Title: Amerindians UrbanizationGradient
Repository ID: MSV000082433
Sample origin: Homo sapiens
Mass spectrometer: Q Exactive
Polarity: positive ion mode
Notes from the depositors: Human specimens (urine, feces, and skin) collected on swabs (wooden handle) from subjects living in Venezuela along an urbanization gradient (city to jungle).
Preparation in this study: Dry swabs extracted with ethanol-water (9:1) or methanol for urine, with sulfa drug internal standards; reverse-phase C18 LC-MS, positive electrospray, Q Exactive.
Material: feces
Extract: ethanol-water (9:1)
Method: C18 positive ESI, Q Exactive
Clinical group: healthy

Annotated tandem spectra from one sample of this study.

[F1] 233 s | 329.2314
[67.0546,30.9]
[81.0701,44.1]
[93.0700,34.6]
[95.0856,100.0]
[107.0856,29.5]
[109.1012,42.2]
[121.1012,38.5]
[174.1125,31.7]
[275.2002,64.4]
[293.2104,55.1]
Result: The ion is C18H33O5+.
Fragment ions: m/z 67.0546 C5H7+; m/z 81.0701 C6H9+; m/z 93.0700 C7H9+; m/z 95.0856 C7H11+; m/z 107.0856 C8H11+; m/z 109.1012 C8H13+; m/z 275.2002 C18H27O2+ loss of 3 H2O; m/z 293.2104 C18H29O3+ loss of 2 H2O

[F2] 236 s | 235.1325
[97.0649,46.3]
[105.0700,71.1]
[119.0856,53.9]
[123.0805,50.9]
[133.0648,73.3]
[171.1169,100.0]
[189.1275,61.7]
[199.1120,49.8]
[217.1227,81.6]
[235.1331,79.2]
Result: The ion is C14H19O3+.
Fragment ions: m/z 97.0649 C6H9O+; m/z 105.0700 C8H9+; m/z 119.0856 C9H11+; m/z 123.0805 C8H11O+; m/z 133.0648 C9H9O+; m/z 171.1169 C13H15+ loss of CH2O2 + H2O; m/z 189.1275 C13H17O+ loss of CH2O2; m/z 199.1120 C14H15O+ loss of 2 H2O; m/z 217.1227 C14H17O2+ loss of H2O; m/z 235.1331 precursor

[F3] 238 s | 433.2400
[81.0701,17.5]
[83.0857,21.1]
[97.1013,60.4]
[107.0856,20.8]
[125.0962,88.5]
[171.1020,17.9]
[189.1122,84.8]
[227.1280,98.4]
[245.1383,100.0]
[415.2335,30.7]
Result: Best ion formula, uncertain: C21H37O9+.
Fragment ions: m/z 81.0701 C6H9+; m/z 83.0857 C6H11+; m/z 97.1013 C7H13+; m/z 107.0856 C8H11+; m/z 125.0962 C8H13O+; m/z 171.1020 C9H15O3+; m/z 189.1122 C9H17O4+; m/z 227.1280 C12H19O4+; m/z 245.1383 C12H21O5+; m/z 415.2335 C21H35O8+ loss of H2O

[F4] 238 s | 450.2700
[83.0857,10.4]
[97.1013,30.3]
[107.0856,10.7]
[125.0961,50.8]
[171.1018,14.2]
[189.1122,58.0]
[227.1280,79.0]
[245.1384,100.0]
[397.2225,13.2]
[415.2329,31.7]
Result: Best ion formula, uncertain: C21H40NO9+.
Fragment ions: m/z 83.0857 C6H11+; m/z 97.1013 C7H13+; m/z 107.0856 C8H11+; m/z 125.0961 C8H13O+; m/z 171.1018 C9H15O3+; m/z 189.1122 C9H17O4+; m/z 227.1280 C12H19O4+; m/z 245.1384 C12H21O5+; m/z 397.2225 C21H33O7+ loss of 2 H2O + NH3; m/z 415.2329 C21H35O8+ loss of H2O + NH3

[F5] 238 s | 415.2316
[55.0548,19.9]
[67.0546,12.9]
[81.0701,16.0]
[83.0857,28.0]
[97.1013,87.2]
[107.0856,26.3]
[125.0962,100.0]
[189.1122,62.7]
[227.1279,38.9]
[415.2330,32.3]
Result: The ion is C21H35O8+.
Fragment ions: m/z 55.0548 C4H7+; m/z 67.0546 C5H7+; m/z 81.0701 C6H9+; m/z 83.0857 C6H11+; m/z 97.1013 C7H13+; m/z 107.0856 C8H11+; m/z 125.0962 C8H13O+; m/z 189.1122 C9H17O4+; m/z 227.1279 C12H19O4+; m/z 415.2330 precursor

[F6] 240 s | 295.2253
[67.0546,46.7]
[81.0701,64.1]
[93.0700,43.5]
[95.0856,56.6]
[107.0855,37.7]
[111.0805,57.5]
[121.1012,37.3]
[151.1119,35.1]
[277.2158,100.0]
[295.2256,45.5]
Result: The ion is C18H31O3+.
Fragment ions: m/z 67.0546 C5H7+; m/z 81.0701 C6H9+; m/z 93.0700 C7H9+; m/z 95.0856 C7H11+; m/z 107.0855 C8H11+; m/z 111.0805 C7H11O+; m/z 151.1119 C10H15O+; m/z 277.2158 C18H29O2+ loss of H2O; m/z 295.2256 precursor

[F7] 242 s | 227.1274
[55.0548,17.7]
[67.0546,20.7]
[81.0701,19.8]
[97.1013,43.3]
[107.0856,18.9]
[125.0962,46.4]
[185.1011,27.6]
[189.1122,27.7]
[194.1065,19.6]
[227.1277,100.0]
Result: The ion is C12H19O4+. Possibly formed in the source.
Fragment ions: m/z 55.0548 C4H7+; m/z 67.0546 C5H7+; m/z 81.0701 C6H9+; m/z 97.1013 C7H13+; m/z 107.0856 C8H11+; m/z 125.0962 C8H13O+; m/z 189.1122 C9H17O4+ loss of C3H2; m/z 227.1277 precursor

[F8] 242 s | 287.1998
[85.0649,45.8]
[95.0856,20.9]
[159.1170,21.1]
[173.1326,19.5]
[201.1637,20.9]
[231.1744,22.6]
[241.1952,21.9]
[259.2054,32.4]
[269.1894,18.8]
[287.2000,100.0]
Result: The ion is C19H27O2+.
Fragment ions: m/z 85.0649 C5H9O+; m/z 95.0856 C7H11+; m/z 159.1170 C12H15+; m/z 173.1326 C13H17+; m/z 201.1637 C15H21+ loss of C4H6O2; m/z 231.1744 C16H23O+ loss of C3H4O; m/z 241.1952 C18H25+ loss of CH2O2; m/z 259.2054 C18H27O+ loss of CO; m/z 269.1894 C19H25O+ loss of H2O; m/z 287.2000 precursor

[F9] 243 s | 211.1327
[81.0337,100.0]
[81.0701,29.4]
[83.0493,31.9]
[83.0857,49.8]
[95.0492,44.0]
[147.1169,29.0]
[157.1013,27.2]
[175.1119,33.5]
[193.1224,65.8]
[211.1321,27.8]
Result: The ion is C12H19O3+.
Fragment ions: m/z 81.0337 C5H5O+; m/z 81.0701 C6H9+; m/z 83.0493 C5H7O+; m/z 83.0857 C6H11+; m/z 95.0492 C6H7O+; m/z 147.1169 C11H15+ loss of CH2O2 + H2O; m/z 157.1013 C12H13+ loss of 3 H2O; m/z 175.1119 C12H15O+ loss of 2 H2O; m/z 193.1224 C12H17O2+ loss of H2O; m/z 211.1321 precursor

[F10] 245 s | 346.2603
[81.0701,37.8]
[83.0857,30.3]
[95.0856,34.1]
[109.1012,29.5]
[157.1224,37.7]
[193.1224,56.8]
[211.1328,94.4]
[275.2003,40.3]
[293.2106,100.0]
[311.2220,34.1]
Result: Likely formula C18H32O5 ([M+NH4]+, ion C18H36NO5+).
Fragment ions: m/z 81.0701 C6H9+; m/z 83.0857 C6H11+; m/z 95.0856 C7H11+; m/z 109.1012 C8H13+; m/z 157.1224 C9H17O2+; m/z 275.2003 C18H27O2+ loss of H9NO3; m/z 293.2106 C18H29O3+ loss of 2 H2O + NH3; m/z 311.2220 C18H31O4+ loss of H2O + NH3

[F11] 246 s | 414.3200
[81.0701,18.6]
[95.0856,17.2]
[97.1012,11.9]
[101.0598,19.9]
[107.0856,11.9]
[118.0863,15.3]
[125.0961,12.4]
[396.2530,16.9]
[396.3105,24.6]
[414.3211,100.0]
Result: Likely formula C23H43NO5 ([M+H]+, ion C23H44NO5+).
Fragment ions: m/z 81.0701 C6H9+; m/z 95.0856 C7H11+; m/z 97.1012 C7H13+; m/z 101.0598 C5H9O2+; m/z 107.0856 C8H11+; m/z 118.0863 C5H12NO2+; m/z 125.0961 C8H13O+; m/z 396.3105 C23H42NO4+ loss of H2O; m/z 414.3211 precursor

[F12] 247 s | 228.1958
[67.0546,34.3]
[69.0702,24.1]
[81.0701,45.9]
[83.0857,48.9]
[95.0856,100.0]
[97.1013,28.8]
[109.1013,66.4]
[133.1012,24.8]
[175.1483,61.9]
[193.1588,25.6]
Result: The ion is C13H26NO2+. Class: Fatty Acyls.
Fragment ions: m/z 67.0546 C5H7+; m/z 69.0702 C5H9+; m/z 81.0701 C6H9+; m/z 83.0857 C6H11+; m/z 95.0856 C7H11+; m/z 97.1013 C7H13+; m/z 109.1013 C8H13+; m/z 175.1483 C13H19+ loss of 2 H2O + NH3; m/z 193.1588 C13H21O+ loss of H2O + NH3

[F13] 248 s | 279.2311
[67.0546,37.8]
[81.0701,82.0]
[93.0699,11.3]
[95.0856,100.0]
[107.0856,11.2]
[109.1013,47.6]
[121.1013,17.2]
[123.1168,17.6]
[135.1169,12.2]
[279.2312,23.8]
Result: The ion is C18H31O2+.
Fragment ions: m/z 67.0546 C5H7+; m/z 81.0701 C6H9+; m/z 93.0699 C7H9+; m/z 95.0856 C7H11+; m/z 107.0856 C8H11+; m/z 109.1013 C8H13+; m/z 123.1168 C9H15+; m/z 279.2312 precursor

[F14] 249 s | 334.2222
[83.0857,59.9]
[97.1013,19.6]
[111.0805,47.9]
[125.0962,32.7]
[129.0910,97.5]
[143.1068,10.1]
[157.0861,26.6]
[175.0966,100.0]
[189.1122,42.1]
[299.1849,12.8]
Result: Likely formula C16H28O6 ([M+NH4]+, ion C16H32NO6+).
Fragment ions: m/z 83.0857 C6H11+; m/z 97.1013 C7H13+; m/z 111.0805 C7H11O+; m/z 125.0962 C8H13O+; m/z 129.0910 C7H13O2+; m/z 143.1068 C8H15O2+; m/z 157.0861 C8H13O3+; m/z 175.0966 C8H15O4+; m/z 189.1122 C9H17O4+; m/z 299.1849 C16H27O5+ loss of H2O + NH3

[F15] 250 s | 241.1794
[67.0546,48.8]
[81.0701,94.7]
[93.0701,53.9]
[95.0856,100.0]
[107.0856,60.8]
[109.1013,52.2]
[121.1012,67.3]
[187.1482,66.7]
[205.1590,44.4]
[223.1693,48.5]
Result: The ion is C14H25O3+.
Fragment ions: m/z 67.0546 C5H7+; m/z 81.0701 C6H9+; m/z 93.0701 C7H9+; m/z 95.0856 C7H11+; m/z 107.0856 C8H11+; m/z 109.1013 C8H13+; m/z 187.1482 C14H19+ loss of 3 H2O; m/z 205.1590 C14H21O+ loss of 2 H2O; m/z 223.1693 C14H23O2+ loss of H2O

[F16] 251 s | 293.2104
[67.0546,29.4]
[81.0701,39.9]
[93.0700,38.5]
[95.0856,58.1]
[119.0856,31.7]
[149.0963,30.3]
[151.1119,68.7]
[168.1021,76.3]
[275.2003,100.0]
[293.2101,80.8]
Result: The ion is C18H29O3+. Class: Fatty Acyls.
Fragment ions: m/z 67.0546 C5H7+; m/z 81.0701 C6H9+; m/z 93.0700 C7H9+; m/z 95.0856 C7H11+; m/z 119.0856 C9H11+; m/z 149.0963 C10H13O+; m/z 151.1119 C10H15O+; m/z 275.2003 C18H27O2+ loss of H2O; m/z 293.2101 precursor

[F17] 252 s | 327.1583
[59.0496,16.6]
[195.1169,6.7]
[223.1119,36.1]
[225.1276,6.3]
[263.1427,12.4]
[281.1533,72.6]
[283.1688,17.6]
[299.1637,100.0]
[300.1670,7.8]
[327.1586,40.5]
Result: The ion is C20H23O4+.
Chance of each structure: CC12CCCC3(C)C1=C(OC2=O)C(=O)c1cc(C(C)(C)O)ccc13 as [M+H]+, p=32%; Cc1c2c3c(cc(=O)c1C)CCC14C(=O)OC(CC1C)C(C2)C34O as [M+H]+, p=6%; CC1(C(=O)O)CCCC2(C)C1=C(O)C(=O)c1cc(C(C)(C)O)ccc12 as [M+H-H2O]+, p=5%; Cc1cc(=O)c(C)c2c3c1CC1C4CC(C)C(CC2)(C(=O)O4)C31O as [M+H]+, p=5%; not listed, p=52%
Fragment ions: m/z 59.0496 C3H7O+; m/z 195.1169 C15H15+; m/z 223.1119 C16H15O+; m/z 225.1276 C16H17O+; m/z 263.1427 C19H19O+ loss of CH2O2 + H2O; m/z 281.1533 C19H21O2+ loss of CH2O2; m/z 283.1688 C19H23O2+ loss of CO2; m/z 299.1637 C19H23O3+ loss of CO; m/z 327.1586 precursor

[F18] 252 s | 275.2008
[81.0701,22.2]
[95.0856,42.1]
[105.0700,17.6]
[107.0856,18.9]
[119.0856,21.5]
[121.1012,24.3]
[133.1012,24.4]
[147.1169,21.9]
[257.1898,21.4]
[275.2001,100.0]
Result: The ion is C18H27O2+. Possibly formed in the source.
Fragment ions: m/z 81.0701 C6H9+; m/z 95.0856 C7H11+; m/z 105.0700 C8H9+; m/z 107.0856 C8H11+; m/z 119.0856 C9H11+; m/z 147.1169 C11H15+; m/z 257.1898 C18H25O+ loss of H2O; m/z 275.2001 precursor

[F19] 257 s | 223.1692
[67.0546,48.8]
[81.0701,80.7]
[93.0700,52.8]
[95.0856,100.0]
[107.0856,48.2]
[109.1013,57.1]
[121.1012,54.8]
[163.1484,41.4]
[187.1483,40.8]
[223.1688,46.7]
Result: The ion is C14H23O2+.
Fragment ions: m/z 67.0546 C5H7+; m/z 81.0701 C6H9+; m/z 93.0700 C7H9+; m/z 95.0856 C7H11+; m/z 107.0856 C8H11+; m/z 109.1013 C8H13+; m/z 163.1484 C12H19+ loss of C2H4O2; m/z 187.1483 C14H19+ loss of 2 H2O; m/z 223.1688 precursor

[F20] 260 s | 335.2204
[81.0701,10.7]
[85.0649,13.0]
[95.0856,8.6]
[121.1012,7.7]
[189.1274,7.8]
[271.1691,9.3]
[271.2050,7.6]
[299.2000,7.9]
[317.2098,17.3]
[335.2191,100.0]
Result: The ion is C20H31O4+.
Chance of each structure for C20H30O4 [M+H]+: CC1(C(=O)O)CCCC2(C)C3CCC4CC3(CCC12)CC4C(=O)O, p=9%; CC(C)C1=CC23CCC4C(C)(C(=O)O)CCCC4(C)C2CC1OO3, p=5%; 9,13-Epidioxy-8(14)-abieten-18-oic acid, CC(C)C12C=C3CCC4C(C)(C(=O)O)CCCC4(C)C3(CC1)OO2, p=4%; Agathic acid, C=C1CCC2C(C)(C(=O)O)CCCC2(C)C1CCC(C)=CC(=O)O, p=4%; not listed, p=78%
Fragment ions: m/z 81.0701 C6H9+; m/z 85.0649 C5H9O+; m/z 95.0856 C7H11+; m/z 189.1274 C13H17O+; m/z 271.1691 C18H23O2+ loss of C2H8O2; m/z 271.2050 C19H27O+ loss of CH2O2 + H2O; m/z 299.2000 C20H27O2+ loss of 2 H2O; m/z 317.2098 C20H29O3+ loss of H2O; m/z 335.2191 precursor

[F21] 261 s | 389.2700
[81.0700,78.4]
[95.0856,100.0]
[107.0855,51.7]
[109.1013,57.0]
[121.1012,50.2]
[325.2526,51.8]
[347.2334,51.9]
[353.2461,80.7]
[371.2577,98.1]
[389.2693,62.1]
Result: The ion is C24H37O4+. Class: Steroids and steroid derivatives.
Fragment ions: m/z 81.0700 C6H9+; m/z 95.0856 C7H11+; m/z 107.0855 C8H11+; m/z 109.1013 C8H13+; m/z 325.2526 C23H33O+ loss of CH2O2 + H2O; m/z 353.2461 C24H33O2+ loss of 2 H2O; m/z 371.2577 C24H35O3+ loss of H2O; m/z 389.2693 precursor

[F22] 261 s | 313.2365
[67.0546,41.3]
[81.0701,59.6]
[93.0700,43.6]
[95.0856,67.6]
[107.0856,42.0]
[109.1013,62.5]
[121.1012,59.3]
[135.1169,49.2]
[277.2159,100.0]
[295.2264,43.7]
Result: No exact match. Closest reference: FA 18:2;O3 ([M+H-H2O]+ 311.2217), shifted by +2.0157 (+H2). That gives C18H33O4+. Suggests two more hydrogens (a reduced form). Treat the relationship as a lead only.
Fragment ions: m/z 67.0546 C5H7+; m/z 81.0701 C6H9+; m/z 93.0700 C7H9+; m/z 95.0856 C7H11+; m/z 107.0856 C8H11+; m/z 109.1013 C8H13+; m/z 277.2159 C18H29O2+ loss of 2 H2O; m/z 295.2264 C18H31O3+ loss of H2O

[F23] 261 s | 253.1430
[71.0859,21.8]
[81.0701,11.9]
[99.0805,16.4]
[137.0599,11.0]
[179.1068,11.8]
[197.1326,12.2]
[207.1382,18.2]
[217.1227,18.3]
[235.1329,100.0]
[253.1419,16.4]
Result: Likely formula C14H20O4 ([M+H]+, ion C14H21O4+).
Fragment ions: m/z 71.0859 C5H11+; m/z 81.0701 C6H9+; m/z 99.0805 C6H11O+; m/z 137.0599 C8H9O2+; m/z 179.1068 C11H15O2+ loss of C3H6O2; m/z 207.1382 C13H19O2+ loss of CH2O2; m/z 217.1227 C14H17O2+ loss of 2 H2O; m/z 235.1329 C14H19O3+ loss of H2O; m/z 253.1419 precursor

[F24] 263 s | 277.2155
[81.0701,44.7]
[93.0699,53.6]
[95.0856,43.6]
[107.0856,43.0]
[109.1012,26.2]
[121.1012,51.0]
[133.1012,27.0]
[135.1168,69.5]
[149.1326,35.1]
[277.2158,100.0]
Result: The ion is C18H29O2+.
Fragment ions: m/z 81.0701 C6H9+; m/z 93.0699 C7H9+; m/z 95.0856 C7H11+; m/z 107.0856 C8H11+; m/z 109.1012 C8H13+; m/z 149.1326 C11H17+; m/z 277.2158 precursor

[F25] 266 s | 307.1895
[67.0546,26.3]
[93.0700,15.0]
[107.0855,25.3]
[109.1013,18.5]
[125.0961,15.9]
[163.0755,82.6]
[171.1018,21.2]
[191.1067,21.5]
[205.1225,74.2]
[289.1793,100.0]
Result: The ion is C18H27O4+.
Fragment ions: m/z 67.0546 C5H7+; m/z 93.0700 C7H9+; m/z 107.0855 C8H11+; m/z 109.1013 C8H13+; m/z 125.0961 C8H13O+; m/z 163.0755 C10H11O2+; m/z 171.1018 C9H15O3+; m/z 191.1067 C12H15O2+; m/z 205.1225 C13H17O2+; m/z 289.1793 C18H25O3+ loss of H2O

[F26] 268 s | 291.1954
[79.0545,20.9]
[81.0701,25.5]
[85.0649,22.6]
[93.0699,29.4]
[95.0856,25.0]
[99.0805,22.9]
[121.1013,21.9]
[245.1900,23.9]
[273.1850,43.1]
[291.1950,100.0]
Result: The ion is C18H27O3+.
Fragment ions: m/z 79.0545 C6H7+; m/z 81.0701 C6H9+; m/z 85.0649 C5H9O+; m/z 93.0699 C7H9+; m/z 95.0856 C7H11+; m/z 99.0805 C6H11O+; m/z 245.1900 C17H25O+ loss of CH2O2; m/z 273.1850 C18H25O2+ loss of H2O; m/z 291.1950 precursor

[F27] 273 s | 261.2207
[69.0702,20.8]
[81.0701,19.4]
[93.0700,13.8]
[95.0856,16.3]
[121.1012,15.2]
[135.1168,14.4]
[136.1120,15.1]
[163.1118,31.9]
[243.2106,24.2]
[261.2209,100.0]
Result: The ion is C18H29O+.
Fragment ions: m/z 69.0702 C5H9+; m/z 81.0701 C6H9+; m/z 93.0700 C7H9+; m/z 95.0856 C7H11+; m/z 163.1118 C11H15O+ loss of C7H14; m/z 243.2106 C18H27+ loss of H2O; m/z 261.2209 precursor

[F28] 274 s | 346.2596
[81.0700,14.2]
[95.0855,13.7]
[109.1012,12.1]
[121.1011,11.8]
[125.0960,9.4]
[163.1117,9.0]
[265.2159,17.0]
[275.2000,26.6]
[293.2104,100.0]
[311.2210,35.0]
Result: Likely formula C18H32O5 ([M+NH4]+, ion C18H36NO5+). Class: Fatty Acyls.
Fragment ions: m/z 81.0700 C6H9+; m/z 95.0855 C7H11+; m/z 109.1012 C8H13+; m/z 125.0960 C8H13O+; m/z 163.1117 C11H15O+; m/z 265.2159 C17H29O2+ loss of CH7NO3; m/z 275.2000 C18H27O2+ loss of H9NO3; m/z 293.2104 C18H29O3+ loss of 2 H2O + NH3; m/z 311.2210 C18H31O4+ loss of H2O + NH3

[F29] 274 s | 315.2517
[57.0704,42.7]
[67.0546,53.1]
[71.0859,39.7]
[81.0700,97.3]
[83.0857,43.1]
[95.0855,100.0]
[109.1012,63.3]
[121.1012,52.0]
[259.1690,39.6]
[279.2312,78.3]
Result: The ion is C18H35O4+.
Fragment ions: m/z 57.0704 C4H9+; m/z 67.0546 C5H7+; m/z 71.0859 C5H11+; m/z 81.0700 C6H9+; m/z 83.0857 C6H11+; m/z 95.0855 C7H11+; m/z 109.1012 C8H13+; m/z 279.2312 C18H31O2+ loss of 2 H2O

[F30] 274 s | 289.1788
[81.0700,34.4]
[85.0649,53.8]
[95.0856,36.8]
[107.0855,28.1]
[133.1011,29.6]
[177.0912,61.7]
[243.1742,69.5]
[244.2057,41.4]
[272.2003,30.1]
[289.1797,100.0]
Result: The ion is C18H25O3+.
Fragment ions: m/z 81.0700 C6H9+; m/z 85.0649 C5H9O+; m/z 95.0856 C7H11+; m/z 107.0855 C8H11+; m/z 177.0912 C11H13O2+; m/z 243.1742 C17H23O+ loss of CH2O2; m/z 289.1797 precursor

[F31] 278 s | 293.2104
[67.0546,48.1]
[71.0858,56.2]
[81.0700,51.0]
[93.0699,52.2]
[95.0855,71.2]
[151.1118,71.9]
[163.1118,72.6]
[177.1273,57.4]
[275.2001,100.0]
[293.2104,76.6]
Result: The ion is C18H29O3+. Class: Fatty Acyls.
Fragment ions: m/z 67.0546 C5H7+; m/z 71.0858 C5H11+; m/z 81.0700 C6H9+; m/z 93.0699 C7H9+; m/z 95.0855 C7H11+; m/z 151.1118 C10H15O+; m/z 163.1118 C11H15O+; m/z 177.1273 C12H17O+; m/z 275.2001 C18H27O2+ loss of H2O; m/z 293.2104 precursor

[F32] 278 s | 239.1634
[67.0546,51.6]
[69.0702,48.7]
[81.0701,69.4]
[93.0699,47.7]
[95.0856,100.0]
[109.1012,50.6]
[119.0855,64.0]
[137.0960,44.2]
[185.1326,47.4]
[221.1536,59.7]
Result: The ion is C14H23O3+.
Fragment ions: m/z 67.0546 C5H7+; m/z 69.0702 C5H9+; m/z 81.0701 C6H9+; m/z 93.0699 C7H9+; m/z 95.0856 C7H11+; m/z 109.1012 C8H13+; m/z 119.0855 C9H11+; m/z 137.0960 C9H13O+; m/z 185.1326 C14H17+ loss of 3 H2O; m/z 221.1536 C14H21O2+ loss of H2O

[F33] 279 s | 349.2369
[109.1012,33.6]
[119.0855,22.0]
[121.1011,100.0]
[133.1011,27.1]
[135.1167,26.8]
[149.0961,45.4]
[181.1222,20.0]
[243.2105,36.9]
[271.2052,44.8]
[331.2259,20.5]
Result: The ion is C21H33O4+. Class: Prenol lipids.
Fragment ions: m/z 109.1012 C8H13+; m/z 119.0855 C9H11+; m/z 149.0961 C10H13O+; m/z 181.1222 C11H17O2+; m/z 243.2105 C18H27+; m/z 271.2052 C19H27O+ loss of C2H6O3; m/z 331.2259 C21H31O3+ loss of H2O

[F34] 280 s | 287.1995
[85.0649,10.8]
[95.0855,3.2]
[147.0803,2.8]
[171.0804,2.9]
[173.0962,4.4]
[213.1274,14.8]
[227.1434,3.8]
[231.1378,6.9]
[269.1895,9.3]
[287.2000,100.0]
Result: The ion is C19H27O2+.
Fragment ions: m/z 85.0649 C5H9O+; m/z 95.0855 C7H11+; m/z 147.0803 C10H11O+; m/z 171.0804 C12H11O+; m/z 173.0962 C12H13O+; m/z 213.1274 C15H17O+ loss of C4H10O; m/z 227.1434 C16H19O+ loss of C3H8O; m/z 231.1378 C15H19O2+ loss of C4H8; m/z 269.1895 C19H25O+ loss of H2O; m/z 287.2000 precursor

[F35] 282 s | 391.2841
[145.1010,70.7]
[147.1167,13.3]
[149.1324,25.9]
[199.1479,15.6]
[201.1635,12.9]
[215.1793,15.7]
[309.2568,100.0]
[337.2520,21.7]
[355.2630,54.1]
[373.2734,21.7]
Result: Putatively 12-Ketolithocholic acid (C24H38O4, [M+H]+): CC(CCC(=O)O)C1CCC2C3CCC4CC(O)CCC4(C)C3CC(=O)C12C.
Fragment ions: m/z 145.1010 C11H13+; m/z 147.1167 C11H15+; m/z 149.1324 C11H17+; m/z 199.1479 C15H19+; m/z 201.1635 C15H21+; m/z 215.1793 C16H23+; m/z 309.2568 C23H33+ loss of CH6O4; m/z 337.2520 C24H33O+ loss of 3 H2O; m/z 355.2630 C24H35O2+ loss of 2 H2O; m/z 373.2734 C24H37O3+ loss of H2O

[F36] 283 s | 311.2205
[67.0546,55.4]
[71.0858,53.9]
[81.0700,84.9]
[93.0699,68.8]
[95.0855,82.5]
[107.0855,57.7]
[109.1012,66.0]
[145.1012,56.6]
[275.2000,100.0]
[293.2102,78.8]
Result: The ion is C18H31O4+.
Fragment ions: m/z 67.0546 C5H7+; m/z 71.0858 C5H11+; m/z 81.0700 C6H9+; m/z 93.0699 C7H9+; m/z 95.0855 C7H11+; m/z 107.0855 C8H11+; m/z 109.1012 C8H13+; m/z 145.1012 C11H13+; m/z 275.2000 C18H27O2+ loss of 2 H2O; m/z 293.2102 C18H29O3+ loss of H2O

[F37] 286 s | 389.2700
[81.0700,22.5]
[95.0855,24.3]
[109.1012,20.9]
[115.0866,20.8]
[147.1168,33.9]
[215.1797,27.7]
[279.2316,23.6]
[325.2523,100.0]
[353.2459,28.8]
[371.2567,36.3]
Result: The ion is C24H37O4+. Class: Steroids and steroid derivatives.
Fragment ions: m/z 81.0700 C6H9+; m/z 95.0855 C7H11+; m/z 109.1012 C8H13+; m/z 147.1168 C11H15+; m/z 215.1797 C16H23+; m/z 279.2316 C18H31O2+; m/z 325.2523 C23H33O+ loss of CH2O2 + H2O; m/z 353.2459 C24H33O2+ loss of 2 H2O; m/z 371.2567 C24H35O3+ loss of H2O

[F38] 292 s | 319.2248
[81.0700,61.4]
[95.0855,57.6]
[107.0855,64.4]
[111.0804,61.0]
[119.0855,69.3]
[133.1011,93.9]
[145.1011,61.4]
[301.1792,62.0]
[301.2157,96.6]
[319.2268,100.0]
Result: Best ion formula, uncertain: C20H31O3+.
Fragment ions: m/z 81.0700 C6H9+; m/z 95.0855 C7H11+; m/z 107.0855 C8H11+; m/z 111.0804 C7H11O+; m/z 119.0855 C9H11+; m/z 145.1011 C11H13+; m/z 301.2157 C20H29O2+ loss of H2O; m/z 319.2268 precursor
